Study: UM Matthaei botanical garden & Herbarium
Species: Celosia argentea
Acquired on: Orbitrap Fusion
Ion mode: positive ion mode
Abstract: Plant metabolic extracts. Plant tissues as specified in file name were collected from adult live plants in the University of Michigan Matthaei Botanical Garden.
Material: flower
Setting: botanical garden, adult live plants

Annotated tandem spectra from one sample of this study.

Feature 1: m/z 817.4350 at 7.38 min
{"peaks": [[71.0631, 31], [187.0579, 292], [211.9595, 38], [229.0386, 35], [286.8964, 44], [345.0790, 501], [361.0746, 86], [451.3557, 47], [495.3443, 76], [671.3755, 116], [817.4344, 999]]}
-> Likely formula C42H66O14 ([M+Na]+, ion C42H66NaO14+). (p = 0.98).
Fragment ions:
817.4344 precursor
671.3755 C36H56NaO10+ (loss of C6H10O4)
495.3443 C30H48NaO4+
451.3557 C29H48NaO2+
361.0746 C12H18NaO11+
345.0790 C12H18NaO10+
187.0579 C6H12NaO5+

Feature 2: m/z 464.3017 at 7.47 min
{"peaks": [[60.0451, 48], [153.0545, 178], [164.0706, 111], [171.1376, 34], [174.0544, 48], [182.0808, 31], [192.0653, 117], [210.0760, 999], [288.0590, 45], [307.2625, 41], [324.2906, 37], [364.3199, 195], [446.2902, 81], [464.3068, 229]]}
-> Tentative composition C26H42NO6+. (p = 0.88).
Fragment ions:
446.2902 C26H40NO5+ (loss of H2O)
307.2625 C20H35O2+ (loss of C6H7NO4)
210.0760 C10H12NO4+
192.0653 C10H10NO3+
174.0544 C10H8NO2+
164.0706 C9H10NO2+
153.0545 C8H9O3+
60.0451 C2H6NO+

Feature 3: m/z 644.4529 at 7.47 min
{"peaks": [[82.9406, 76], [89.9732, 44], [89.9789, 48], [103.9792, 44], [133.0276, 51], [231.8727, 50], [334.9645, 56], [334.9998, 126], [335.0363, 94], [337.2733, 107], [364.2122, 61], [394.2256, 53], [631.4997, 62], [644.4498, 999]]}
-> Unknown.

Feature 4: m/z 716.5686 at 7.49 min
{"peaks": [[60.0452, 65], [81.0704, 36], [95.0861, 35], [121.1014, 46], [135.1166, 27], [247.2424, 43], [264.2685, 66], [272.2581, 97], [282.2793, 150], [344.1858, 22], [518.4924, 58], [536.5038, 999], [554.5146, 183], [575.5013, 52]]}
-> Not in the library, but it fragments like HexCer 34:0;O4 offset by -18.0106 = -H2O. That gives C40H78NO9+. The link is tentative.
Fragment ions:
536.5038 C34H66NO3+ (loss of C6H12O6)
518.4924 C34H64NO2+ (loss of C6H14O7)
282.2793 C18H36NO+
272.2581 C16H34NO2+
264.2685 C18H34N+
247.2424 C18H31+

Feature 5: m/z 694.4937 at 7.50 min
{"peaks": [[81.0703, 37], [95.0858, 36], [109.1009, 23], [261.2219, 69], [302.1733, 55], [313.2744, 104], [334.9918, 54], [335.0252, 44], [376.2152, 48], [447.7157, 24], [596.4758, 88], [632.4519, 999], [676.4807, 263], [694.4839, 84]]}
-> No confident match or formula.

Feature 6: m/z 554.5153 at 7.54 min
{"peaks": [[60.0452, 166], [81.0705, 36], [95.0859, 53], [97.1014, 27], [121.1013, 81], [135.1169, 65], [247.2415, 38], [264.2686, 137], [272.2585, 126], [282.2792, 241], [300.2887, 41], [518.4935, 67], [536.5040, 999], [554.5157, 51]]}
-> The ion is C34H68NO4+. (p = 1.00).
Fragment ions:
554.5157 precursor
536.5040 C34H66NO3+ (loss of H2O)
518.4935 C34H64NO2+ (loss of 2 H2O)
282.2792 C18H36NO+
272.2585 C16H34NO2+
264.2686 C18H34N+
135.1169 C10H15+
121.1013 C9H13+
95.0859 C7H11+
60.0452 C2H6NO+

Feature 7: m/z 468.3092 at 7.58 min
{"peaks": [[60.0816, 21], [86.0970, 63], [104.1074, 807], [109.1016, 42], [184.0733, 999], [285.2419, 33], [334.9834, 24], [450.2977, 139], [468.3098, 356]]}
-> Lipid: LPC 14:0 (C22H46NO7P, [M+H]+).
Fragment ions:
468.3098 precursor
450.2977 C22H45NO6P+ (loss of H2O)
184.0733 C5H15NO4P+
109.1016 C8H13+
104.1074 C5H14NO+
86.0970 C5H12N+

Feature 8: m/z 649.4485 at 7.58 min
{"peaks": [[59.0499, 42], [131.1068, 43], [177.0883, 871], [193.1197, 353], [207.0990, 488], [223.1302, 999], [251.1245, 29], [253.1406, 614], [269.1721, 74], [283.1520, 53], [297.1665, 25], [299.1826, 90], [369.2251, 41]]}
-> Unassigned.

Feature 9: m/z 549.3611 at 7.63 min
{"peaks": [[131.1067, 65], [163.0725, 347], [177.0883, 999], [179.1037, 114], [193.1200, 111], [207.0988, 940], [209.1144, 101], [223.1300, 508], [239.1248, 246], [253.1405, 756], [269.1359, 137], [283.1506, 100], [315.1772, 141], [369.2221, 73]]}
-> Not annotated.

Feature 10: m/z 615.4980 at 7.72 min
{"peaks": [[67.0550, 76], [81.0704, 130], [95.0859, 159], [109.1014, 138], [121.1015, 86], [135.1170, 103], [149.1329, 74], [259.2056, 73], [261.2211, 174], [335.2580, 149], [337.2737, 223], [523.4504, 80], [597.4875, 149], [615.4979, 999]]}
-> The ion is C39H67O5+. (p = 0.99).
Fragment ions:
615.4979 precursor
597.4875 C39H65O4+ (loss of H2O)
523.4504 C36H59O2+ (loss of C3H8O3)
337.2737 C21H37O3+
335.2580 C21H35O3+
261.2211 C18H29O+
259.2056 C18H27O+
149.1329 C11H17+
135.1170 C10H15+
121.1015 C9H13+
109.1014 C8H13+
95.0859 C7H11+
81.0704 C6H9+
67.0550 C5H7+

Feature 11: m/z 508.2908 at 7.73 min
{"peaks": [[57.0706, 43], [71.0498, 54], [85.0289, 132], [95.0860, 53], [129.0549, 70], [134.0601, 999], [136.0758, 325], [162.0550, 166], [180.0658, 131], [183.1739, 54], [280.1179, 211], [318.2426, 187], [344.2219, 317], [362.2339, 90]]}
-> Likely formula C27H41NO8 ([M+H]+, ion C27H42NO8+). (p = 0.93).
Fragment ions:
362.2339 C21H32NO4+ (loss of C6H10O4)
344.2219 C21H30NO3+ (loss of C6H12O5)
318.2426 C20H32NO2+ (loss of C7H10O6)
280.1179 C14H18NO5+
183.1739 C12H23O+
180.0658 C9H10NO3+
162.0550 C9H8NO2+
136.0758 C8H10NO+
134.0601 C8H8NO+
129.0549 C6H9O3+
95.0860 C7H11+
85.0289 C4H5O2+
71.0498 C4H7O+
57.0706 C4H9+
Ranked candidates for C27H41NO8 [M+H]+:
CCCCCCCCCCCC(=O)NC(=Cc1ccc(OC2OC(C)C(O)C(O)C2O)cc1)C(=O)O (in silico): 0.19
something else: 0.81

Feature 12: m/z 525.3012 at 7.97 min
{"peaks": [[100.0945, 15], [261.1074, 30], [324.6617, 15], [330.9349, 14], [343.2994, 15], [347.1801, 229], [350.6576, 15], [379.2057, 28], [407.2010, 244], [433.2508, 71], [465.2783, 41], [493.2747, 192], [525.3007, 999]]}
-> No confident match or formula.

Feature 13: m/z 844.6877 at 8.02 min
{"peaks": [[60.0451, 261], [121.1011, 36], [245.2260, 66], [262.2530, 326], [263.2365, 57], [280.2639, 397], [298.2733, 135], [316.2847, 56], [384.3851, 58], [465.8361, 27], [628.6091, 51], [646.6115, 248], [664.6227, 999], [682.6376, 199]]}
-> Likely formula C48H93NO10 ([M+H]+, ion C48H94NO10+). (p = 0.97).
Fragment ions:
664.6227 C42H82NO4+ (loss of C6H12O6)
646.6115 C42H80NO3+ (loss of C6H14O7)
384.3851 C24H50NO2+
316.2847 C18H38NO3+
298.2733 C18H36NO2+
280.2639 C18H34NO+
263.2365 C18H31O+
262.2530 C18H32N+
245.2260 C18H29+
60.0451 C2H6NO+

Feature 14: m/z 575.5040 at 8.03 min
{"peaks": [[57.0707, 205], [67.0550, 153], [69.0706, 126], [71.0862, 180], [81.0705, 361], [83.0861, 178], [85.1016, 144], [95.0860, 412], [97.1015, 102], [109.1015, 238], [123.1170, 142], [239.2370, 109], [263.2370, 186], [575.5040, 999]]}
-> The ion is C37H67O4+. (p = 1.00).
Fragment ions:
575.5040 precursor
263.2370 C18H31O+
239.2370 C16H31O+
123.1170 C9H15+
109.1015 C8H13+
97.1015 C7H13+
95.0860 C7H11+
85.1016 C6H13+
83.0861 C6H11+
81.0705 C6H9+
71.0862 C5H11+
69.0706 C5H9+
67.0550 C5H7+
57.0707 C4H9+

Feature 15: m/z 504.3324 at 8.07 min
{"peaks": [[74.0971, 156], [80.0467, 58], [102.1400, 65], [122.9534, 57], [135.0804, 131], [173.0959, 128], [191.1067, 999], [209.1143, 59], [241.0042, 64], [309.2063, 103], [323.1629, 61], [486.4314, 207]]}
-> Likely formula C29H42O6 ([M+NH4]+, ion C29H46NO6+). (p = 0.93).
Fragment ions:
309.2063 C18H29O4+ (loss of C11H17NO2)
191.1067 C12H15O2+
173.0959 C12H13O+
135.0804 C9H11O+

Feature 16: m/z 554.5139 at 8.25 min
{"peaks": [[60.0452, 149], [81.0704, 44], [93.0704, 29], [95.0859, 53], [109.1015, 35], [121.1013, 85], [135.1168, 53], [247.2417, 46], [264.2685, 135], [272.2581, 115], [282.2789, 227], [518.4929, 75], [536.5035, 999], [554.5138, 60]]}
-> The ion is C34H68NO4+. Likely class: Sphingolipids. (p = 1.00).
Fragment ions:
554.5138 precursor
536.5035 C34H66NO3+ (loss of H2O)
518.4929 C34H64NO2+ (loss of 2 H2O)
282.2789 C18H36NO+
272.2581 C16H34NO2+
264.2685 C18H34N+
247.2417 C18H31+
135.1168 C10H15+
121.1013 C9H13+
95.0859 C7H11+
81.0704 C6H9+
60.0452 C2H6NO+

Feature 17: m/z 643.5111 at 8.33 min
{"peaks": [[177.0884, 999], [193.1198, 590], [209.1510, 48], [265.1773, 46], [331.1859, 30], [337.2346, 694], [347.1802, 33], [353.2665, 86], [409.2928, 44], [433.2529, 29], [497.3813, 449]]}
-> Not annotated.

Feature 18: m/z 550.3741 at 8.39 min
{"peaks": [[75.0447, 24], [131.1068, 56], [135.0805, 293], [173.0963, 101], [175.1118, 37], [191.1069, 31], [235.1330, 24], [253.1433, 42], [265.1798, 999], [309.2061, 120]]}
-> The ion is C31H52NO7+. (p = 1.00).
Fragment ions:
309.2061 C18H29O4+
265.1798 C16H25O3+
253.1433 C14H21O4+
173.0963 C12H13O+
135.0805 C9H11O+
131.1068 C7H15O2+

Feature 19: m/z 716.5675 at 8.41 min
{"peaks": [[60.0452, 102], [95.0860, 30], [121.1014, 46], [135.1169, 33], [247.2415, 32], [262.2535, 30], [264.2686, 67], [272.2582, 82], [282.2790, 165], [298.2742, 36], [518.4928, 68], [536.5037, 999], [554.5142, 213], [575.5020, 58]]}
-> Level 3: related to HexCer 34:0;O4, with -H2O (-18.0106 Da). Ion formula C40H78NO9+. Treat the relationship as a lead only.
Fragment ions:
554.5142 C34H68NO4+ (loss of C6H10O5)
536.5037 C34H66NO3+ (loss of C6H12O6)
518.4928 C34H64NO2+ (loss of C6H14O7)
282.2790 C18H36NO+
272.2582 C16H34NO2+
264.2686 C18H34N+
247.2415 C18H31+
